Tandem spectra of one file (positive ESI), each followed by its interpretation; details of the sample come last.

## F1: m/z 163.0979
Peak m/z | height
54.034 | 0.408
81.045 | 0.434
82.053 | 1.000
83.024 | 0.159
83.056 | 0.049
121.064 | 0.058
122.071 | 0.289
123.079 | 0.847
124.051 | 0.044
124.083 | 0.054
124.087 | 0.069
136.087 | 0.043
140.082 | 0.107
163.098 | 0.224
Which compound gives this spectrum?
The ion is C8H11N4+. It comes off at 7.7 min.
Assigned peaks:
- 163.098 = C8H11N4+ (precursor)
- 136.087 = C7H10N3+ loss of HCN
- 124.087 = C6H10N3+ loss of C2HN
- 123.079 = C6H9N3+•
- 122.071 = C6H8N3+ loss of C2H3N
- 81.045 = C4H5N2+ loss of C4H6N2
- 54.034 = C3H4N+ loss of C5H7N3

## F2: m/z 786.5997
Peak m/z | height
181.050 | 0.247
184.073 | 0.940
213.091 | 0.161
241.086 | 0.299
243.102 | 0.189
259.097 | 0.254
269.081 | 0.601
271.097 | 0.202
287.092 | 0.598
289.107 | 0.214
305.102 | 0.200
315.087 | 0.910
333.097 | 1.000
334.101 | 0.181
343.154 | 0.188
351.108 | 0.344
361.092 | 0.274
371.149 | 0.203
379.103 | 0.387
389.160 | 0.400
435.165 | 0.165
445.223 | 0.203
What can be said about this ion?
Lipid: PC 36:2 (C44H84NO8P, [M+H]+). It comes off at 7.5 min.
Assigned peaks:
- 445.223 = C21H36NO7P+•
- 343.154 = C20H23O5+
- 289.107 = C16H17O5+
- 287.092 = C16H15O5+
- 271.097 = C16H15O4+
- 269.081 = C16H13O4+
- 259.097 = C15H15O4+
- 243.102 = C15H15O3+
- 241.086 = C15H13O3+
- 213.091 = C14H13O2+
- 184.073 = C5H15NO4P+
- 181.050 = C9H9O4+

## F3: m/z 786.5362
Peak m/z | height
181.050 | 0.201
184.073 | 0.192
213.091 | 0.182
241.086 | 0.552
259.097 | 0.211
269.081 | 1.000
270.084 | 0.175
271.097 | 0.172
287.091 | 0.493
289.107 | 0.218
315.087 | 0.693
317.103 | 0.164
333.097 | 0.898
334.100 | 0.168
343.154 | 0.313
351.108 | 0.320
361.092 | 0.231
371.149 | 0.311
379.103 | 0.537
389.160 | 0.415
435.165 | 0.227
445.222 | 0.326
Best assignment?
Unknown. It comes off at 7.6 min.

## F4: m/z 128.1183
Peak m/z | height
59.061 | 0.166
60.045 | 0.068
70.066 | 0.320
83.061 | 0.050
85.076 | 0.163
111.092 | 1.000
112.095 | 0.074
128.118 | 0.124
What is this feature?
The ion is C6H14N3+. It comes off at 7.6 min.
Possible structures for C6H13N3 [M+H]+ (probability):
- 2-(2-methyl-4,5-dihydroimidazol-1-yl)ethanamine, CC1=NCCN1CCN: 0.10
- something else: 0.90
Assigned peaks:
- 128.118 = C6H14N3+ (precursor)
- 111.092 = C6H11N2+ loss of NH3
- 85.076 = C4H9N2+ loss of C2H5N
- 83.061 = C4H7N2+ loss of C2H7N
- 70.066 = C4H8N+ loss of C2H6N2
- 59.061 = C2H7N2+ loss of C4H7N

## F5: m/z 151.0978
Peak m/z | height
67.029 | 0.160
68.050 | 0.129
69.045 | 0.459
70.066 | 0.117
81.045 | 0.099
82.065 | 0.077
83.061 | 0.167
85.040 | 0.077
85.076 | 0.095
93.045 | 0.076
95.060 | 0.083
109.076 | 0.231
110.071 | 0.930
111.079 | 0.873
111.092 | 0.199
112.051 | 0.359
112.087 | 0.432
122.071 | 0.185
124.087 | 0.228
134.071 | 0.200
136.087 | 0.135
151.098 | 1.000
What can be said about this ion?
The ion is C7H11N4+. It comes off at 7.6 min.
Assigned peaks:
- 151.098 = C7H11N4+ (precursor)
- 134.071 = C7H8N3+ loss of NH3
- 124.087 = C6H10N3+ loss of HCN
- 122.071 = C6H8N3+ loss of CH3N
- 112.087 = C5H10N3+ loss of C2HN
- 111.092 = C6H11N2+ loss of CN2
- 110.071 = C5H8N3+ loss of C2H3N
- 109.076 = C6H9N2+ loss of CH2N2
- 95.060 = C5H7N2+ loss of C2H4N2
- 93.045 = C5H5N2+ loss of C2H6N2
- 85.076 = C4H9N2+ loss of C3H2N2
- 83.061 = C4H7N2+ loss of C3H4N2
- 82.065 = C5H8N+ loss of C2H3N3
- 81.045 = C4H5N2+ loss of C3H6N2
- 70.066 = C4H8N+ loss of C3H3N3
- 69.045 = C3H5N2+ loss of C4H6N2
- 68.050 = C4H6N+ loss of C3H5N3
- 67.029 = C3H3N2+ loss of C4H8N2

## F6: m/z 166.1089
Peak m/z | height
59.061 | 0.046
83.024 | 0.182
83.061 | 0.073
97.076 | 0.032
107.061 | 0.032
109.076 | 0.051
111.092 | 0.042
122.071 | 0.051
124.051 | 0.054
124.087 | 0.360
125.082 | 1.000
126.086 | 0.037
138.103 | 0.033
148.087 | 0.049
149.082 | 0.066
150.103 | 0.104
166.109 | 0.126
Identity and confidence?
The ion is C7H12N5+. It comes off at 7.8 min.
Assigned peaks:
- 166.109 = C7H12N5+ (precursor)
- 149.082 = C7H9N4+ loss of NH3
- 125.082 = C5H9N4+ loss of C2H3N
- 124.087 = C6H10N3+ loss of CH2N2
- 122.071 = C6H8N3+ loss of CH4N2
- 111.092 = C6H11N2+ loss of CHN3
- 109.076 = C6H9N2+ loss of CH3N3
- 83.061 = C4H7N2+ loss of C3H5N3
- 59.061 = C2H7N2+ loss of C5H5N3

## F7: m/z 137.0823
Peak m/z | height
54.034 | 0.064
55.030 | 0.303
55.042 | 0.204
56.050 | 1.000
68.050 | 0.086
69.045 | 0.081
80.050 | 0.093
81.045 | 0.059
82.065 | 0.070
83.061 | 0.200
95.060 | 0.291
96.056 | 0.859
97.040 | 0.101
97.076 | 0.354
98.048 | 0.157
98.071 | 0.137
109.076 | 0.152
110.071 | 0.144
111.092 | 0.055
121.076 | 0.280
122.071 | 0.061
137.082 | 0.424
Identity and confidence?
The ion is C6H9N4+. It comes off at 7.6 min.
Assigned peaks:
- 137.082 = C6H9N4+ (precursor)
- 110.071 = C5H8N3+ loss of HCN
- 98.071 = C4H8N3+ loss of C2HN
- 97.076 = C5H9N2+ loss of CN2
- 96.056 = C4H6N3+ loss of C2H3N
- 95.060 = C5H7N2+ loss of CH2N2
- 83.061 = C4H7N2+ loss of C2H2N2
- 82.065 = C5H8N+ loss of CHN3
- 81.045 = C4H5N2+ loss of C2H4N2
- 80.050 = C5H6N+ loss of CH3N3
- 69.045 = C3H5N2+ loss of C3H4N2
- 68.050 = C4H6N+ loss of C2H3N3
- 56.050 = C3H6N+ loss of C3H3N3
- 55.030 = C2H3N2+ loss of C4H6N2
- 54.034 = C3H4N+ loss of C3H5N3

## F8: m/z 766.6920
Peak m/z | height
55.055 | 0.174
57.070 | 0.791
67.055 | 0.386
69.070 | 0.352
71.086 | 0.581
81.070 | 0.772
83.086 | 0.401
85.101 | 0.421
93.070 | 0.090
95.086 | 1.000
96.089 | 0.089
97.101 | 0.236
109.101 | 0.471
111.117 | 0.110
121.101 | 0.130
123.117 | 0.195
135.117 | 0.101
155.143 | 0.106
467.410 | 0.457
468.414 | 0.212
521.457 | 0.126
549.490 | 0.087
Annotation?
[M+NH4]+ of TG 44:1, C47H88O6 (rule-based lipid annotation). It comes off at 7.7 min.
Assigned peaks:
- 549.490 = C35H65O4+
- 521.457 = C33H61O4+
- 467.410 = C29H55O4+
- 155.143 = C10H19O+
- 135.117 = C10H15+
- 123.117 = C9H15+
- 121.101 = C9H13+
- 111.117 = C8H15+
- 109.101 = C8H13+
- 97.101 = C7H13+
- 95.086 = C7H11+
- 93.070 = C7H9+
- 85.101 = C6H13+
- 83.086 = C6H11+
- 81.070 = C6H9+
- 71.086 = C5H11+
- 69.070 = C5H9+
- 67.055 = C5H7+
- 57.070 = C4H9+
- 55.055 = C4H7+

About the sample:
Organism: Homo sapiens
MS platform: Q Exactive
Material: human milk
Keywords: Human milk, Breastmilk
